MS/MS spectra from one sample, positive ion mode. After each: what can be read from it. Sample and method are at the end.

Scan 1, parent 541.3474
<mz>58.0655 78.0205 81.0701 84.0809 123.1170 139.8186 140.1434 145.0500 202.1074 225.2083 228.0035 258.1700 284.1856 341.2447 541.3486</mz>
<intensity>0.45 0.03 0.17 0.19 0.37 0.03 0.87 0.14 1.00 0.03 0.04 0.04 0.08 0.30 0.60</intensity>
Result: Ion C28H49N2O8+, likely [M+H]+ of C28H48N2O8; structure open. Estimated probability 0.90. Retention 2.8 min.
Ranked candidates for C28H48N2O8 [M+H]+: CC1(C)CC(OC(=O)CCC(=O)OCCOC(=O)CCC(=O)OC2CC(C)(C)NC(C)(C)C2)CC(C)(C)N1 (in silico), p=0.16 | other, p=0.84
Peaks: 541.3486 = C28H49N2O8+ (precursor) | 341.2447 = C18H33N2O4+ | 284.1856 = C15H26NO4+ | 258.1700 = C13H24NO4+ | 202.1074 = C9H16NO4+ | 145.0500 = C6H9O4+ | 140.1434 = C9H18N+ | 123.1170 = C9H15+ | 84.0809 = C5H10N+ | 81.0701 = C6H9+ | 58.0655 = C3H8N+

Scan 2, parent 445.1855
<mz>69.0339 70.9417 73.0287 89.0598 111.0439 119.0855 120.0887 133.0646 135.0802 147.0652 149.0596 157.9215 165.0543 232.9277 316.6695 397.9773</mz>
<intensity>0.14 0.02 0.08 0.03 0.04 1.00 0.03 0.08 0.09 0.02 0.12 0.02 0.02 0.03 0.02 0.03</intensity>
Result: Ion formula C24H29O8+; adduct and structure open. Estimated probability 0.99. Retention 4.5 min.
Peaks: 149.0596 = C9H9O2+ | 135.0802 = C9H11O+ | 133.0646 = C9H9O+ | 119.0855 = C9H11+ | 111.0439 = C6H7O2+ | 73.0287 = C3H5O2+ | 69.0339 = C4H5O+

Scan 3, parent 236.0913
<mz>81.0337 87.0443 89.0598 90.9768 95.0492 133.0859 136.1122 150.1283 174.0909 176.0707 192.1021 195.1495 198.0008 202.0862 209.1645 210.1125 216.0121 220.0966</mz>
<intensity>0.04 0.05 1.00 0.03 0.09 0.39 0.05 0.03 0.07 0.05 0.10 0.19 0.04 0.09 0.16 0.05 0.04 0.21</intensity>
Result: Ion C12H14NO4+; neutral C12H13NO4, RDBE 7; structure open. Retention 6.1 min.
Peaks: 192.1021 = C11H14NO2+ loss of CO2 | 176.0707 = C10H10NO2+ loss of C2H4O2 | 174.0909 = C11H12NO+ loss of CH2O3 | 136.1122 = C9H14N+ loss of C3O4 | 95.0492 = C6H7O+ | 89.0598 = C4H9O2+ | 87.0443 = C4H7O2+ | 81.0337 = C5H5O+

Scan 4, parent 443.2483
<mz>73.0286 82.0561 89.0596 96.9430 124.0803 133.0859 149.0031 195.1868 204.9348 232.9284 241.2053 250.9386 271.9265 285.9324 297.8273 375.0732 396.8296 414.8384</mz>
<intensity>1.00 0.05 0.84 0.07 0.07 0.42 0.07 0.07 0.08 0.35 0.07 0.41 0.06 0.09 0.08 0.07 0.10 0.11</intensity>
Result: Ion formula C19H39O11+; adduct and structure open. Another ion of the same compound would help confirm this. Estimated probability 0.92. Retention 4.1 min.
Peaks: 133.0859 = C6H13O3+ | 89.0596 = C4H9O2+ | 73.0286 = C3H5O2+

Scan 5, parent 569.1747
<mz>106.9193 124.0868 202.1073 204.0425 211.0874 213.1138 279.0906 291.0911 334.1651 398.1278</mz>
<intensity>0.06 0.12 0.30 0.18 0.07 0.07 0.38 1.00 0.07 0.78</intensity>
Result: Ion C25H29N8O4S2+, likely [M+H]+ of C25H28N8O4S2; structure open. Estimated probability 0.93. Retention 3.8 min.
Ranked candidates for C25H28N8O4S2 [M+H]+: Cc1cc(C)nc(NS(=O)(=O)c2ccc(NCNc3ccc(S(=O)(=O)Nc4nc(C)cc(C)n4)cc3)cc2)n1 (in silico), p=0.19 | Cc1cc(NS(=O)(=O)c2ccc(NCNc3ccc(S(=O)(=O)Nc4cc(C)nc(C)n4)cc3)cc2)nc(C)n1 (in silico), p=0.03 | other, p=0.78
Peaks: 398.1278 = C19H20N5O3S+ | 202.1073 = C9H16NO4+ | 124.0868 = C6H10N3+

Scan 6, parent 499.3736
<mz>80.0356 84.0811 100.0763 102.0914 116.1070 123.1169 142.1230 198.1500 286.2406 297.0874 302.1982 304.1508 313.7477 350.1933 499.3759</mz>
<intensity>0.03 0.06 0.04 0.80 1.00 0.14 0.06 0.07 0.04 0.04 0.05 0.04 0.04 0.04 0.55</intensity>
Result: Ion C27H51N2O6+, likely [M+H]+ of C27H50N2O6; structure open. Estimated probability 0.94. Retention 2.7 min.
Peaks: 499.3759 = C27H51N2O6+ (precursor) | 142.1230 = C8H16NO+ | 123.1169 = C9H15+ | 116.1070 = C6H14NO+ | 102.0914 = C5H12NO+ | 84.0811 = C5H10N+

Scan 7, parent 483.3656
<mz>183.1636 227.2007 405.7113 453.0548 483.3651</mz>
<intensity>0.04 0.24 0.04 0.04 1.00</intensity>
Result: Ion C26H52NaO6+, likely [M+Na]+ of C26H52O6; structure open. Another ion of the same compound would help confirm this. Estimated probability 0.92. Retention 8.6 min.
Peaks: 483.3651 = C26H52NaO6+ (precursor) | 227.2007 = C14H27O2+

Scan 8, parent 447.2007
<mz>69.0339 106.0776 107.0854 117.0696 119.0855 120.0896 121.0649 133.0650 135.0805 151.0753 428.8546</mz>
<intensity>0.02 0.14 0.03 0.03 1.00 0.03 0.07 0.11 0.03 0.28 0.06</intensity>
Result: Ion C24H31O8+, likely [M+H]+ of C24H30O8; structure open. Estimated probability 0.74. Retention 4.7 min.
Ranked candidates for C24H30O8 [M+H]+: COc1ccc(C2OC3COC(c4ccc(C)c(C)c4)OC3C(C(O)CO)O2)cc1OC, p=0.13 | COc1ccc(C2OCC3OC(c4ccc(C)c(C)c4)OC(C(O)CO)C3O2)cc1OC, p=0.09 | other, p=0.78
Peaks: 151.0753 = C9H11O2+ | 133.0650 = C9H9O+ | 121.0649 = C8H9O+ | 119.0855 = C9H11+ | 106.0776 = C8H10+•

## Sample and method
Acquired on: Q Exactive
Study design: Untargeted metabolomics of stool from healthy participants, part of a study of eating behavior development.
Sample metadata: run type: blank; method: C18 RP-UHPLC, Q Exactive, positive mode
Study: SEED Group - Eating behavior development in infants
